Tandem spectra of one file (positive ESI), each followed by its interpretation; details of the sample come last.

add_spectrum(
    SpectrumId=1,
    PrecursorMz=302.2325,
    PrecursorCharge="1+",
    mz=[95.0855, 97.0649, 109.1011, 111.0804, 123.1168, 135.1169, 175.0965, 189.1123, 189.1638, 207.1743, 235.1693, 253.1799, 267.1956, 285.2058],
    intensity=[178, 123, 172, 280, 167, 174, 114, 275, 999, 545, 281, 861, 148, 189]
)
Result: Composition C16H32NO4+; not identified further. It comes off at 18.8 min.
Assigned peaks: 285.2058 C16H29O4+ (NH3 lost); 267.1956 C16H27O3+ (H2O + NH3 lost); 253.1799 C15H25O3+ (CH7NO lost); 235.1693 C15H23O2+ (CH9NO2 lost); 207.1743 C14H23O+ (C2H9NO3 lost); 189.1638 C14H21+; 189.1123 C9H17O4+; 175.0965 C8H15O4+; 135.1169 C10H15+; 123.1168 C9H15+; 111.0804 C7H11O+; 109.1011 C8H13+; 97.0649 C6H9O+; 95.0855 C7H11+

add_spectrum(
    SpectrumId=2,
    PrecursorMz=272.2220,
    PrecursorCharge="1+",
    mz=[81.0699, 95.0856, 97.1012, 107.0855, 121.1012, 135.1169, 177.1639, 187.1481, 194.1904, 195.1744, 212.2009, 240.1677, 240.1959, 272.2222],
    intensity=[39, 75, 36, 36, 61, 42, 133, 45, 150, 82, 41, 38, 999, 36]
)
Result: Composition C15H30NO3+; not identified further. It comes off at 18.8 min.
Assigned peaks: 272.2222 C15H30NO3+ (precursor); 240.1959 C14H26NO2+ (CH4O lost); 212.2009 C13H26NO+ (C2H4O2 lost); 195.1744 C13H23O+ (C2H7NO2 lost); 194.1904 C13H24N+ (C2H6O3 lost); 187.1481 C14H19+ (CH11NO3 lost); 177.1639 C13H21+ (C2H9NO3 lost); 135.1169 C10H15+; 121.1012 C9H13+; 95.0856 C7H11+

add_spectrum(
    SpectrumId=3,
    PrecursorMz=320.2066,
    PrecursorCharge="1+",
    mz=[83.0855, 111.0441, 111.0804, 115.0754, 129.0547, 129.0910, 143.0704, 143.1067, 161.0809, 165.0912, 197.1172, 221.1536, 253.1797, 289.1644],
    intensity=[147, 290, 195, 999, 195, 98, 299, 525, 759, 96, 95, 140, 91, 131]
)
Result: Composition C15H30NO6+; not identified further. It comes off at 18.8 min.
Assigned peaks: 289.1644 C14H25O6+ (CH5N lost); 221.1536 C14H21O2+ (CH9NO4 lost); 165.0912 C10H13O2+; 161.0809 C7H13O4+; 143.1067 C8H15O2+; 143.0704 C7H11O3+; 129.0910 C7H13O2+; 129.0547 C6H9O3+; 115.0754 C6H11O2+; 111.0804 C7H11O+; 111.0441 C6H7O2+; 83.0855 C6H11+

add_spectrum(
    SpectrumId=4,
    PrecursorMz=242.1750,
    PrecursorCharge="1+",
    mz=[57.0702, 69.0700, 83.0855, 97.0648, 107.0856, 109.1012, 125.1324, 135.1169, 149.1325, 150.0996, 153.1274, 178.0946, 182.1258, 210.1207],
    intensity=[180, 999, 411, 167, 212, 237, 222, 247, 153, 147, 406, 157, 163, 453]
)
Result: Composition C13H24NO3+; not identified further. It comes off at 18.9 min.
Assigned peaks: 153.1274 C10H17O+ (C3H7NO2 lost); 149.1325 C11H17+ (C2H7NO3 lost); 135.1169 C10H15+; 125.1324 C9H17+; 109.1012 C8H13+; 107.0856 C8H11+; 97.0648 C6H9O+; 83.0855 C6H11+; 69.0700 C5H9+; 57.0702 C4H9+

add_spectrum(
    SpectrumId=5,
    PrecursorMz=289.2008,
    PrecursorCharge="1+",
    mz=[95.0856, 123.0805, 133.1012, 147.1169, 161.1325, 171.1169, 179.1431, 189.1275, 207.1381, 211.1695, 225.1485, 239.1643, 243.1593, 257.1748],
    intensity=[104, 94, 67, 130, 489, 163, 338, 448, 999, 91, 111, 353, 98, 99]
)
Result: Likely formula C15H28O5 ([M+H]+, ion C15H29O5+). It comes off at 18.9 min.
Assigned peaks: 257.1748 C14H25O4+ (CH4O lost); 243.1593 C13H23O4+ (C2H6O lost); 239.1643 C14H23O3+ (CH6O2 lost); 225.1485 C13H21O3+ (C2H8O2 lost); 211.1695 C13H23O2+ (C2H6O3 lost); 207.1381 C13H19O2+ (C2H10O3 lost); 189.1275 C13H17O+; 179.1431 C12H19O+; 171.1169 C13H15+; 161.1325 C12H17+; 147.1169 C11H15+; 133.1012 C10H13+; 123.0805 C8H11O+; 95.0856 C7H11+

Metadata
Listed for the study as a whole: Synechococcus, environmental samples
Instrument: Q Exactive HF
Preparation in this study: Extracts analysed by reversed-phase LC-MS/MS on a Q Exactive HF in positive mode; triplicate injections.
Method: positive mode LC-MS/MS, Q Exactive HF
Project: DOM Interlab-LCMS 2021 - Lab24
Tags: InterLab Study, DOM
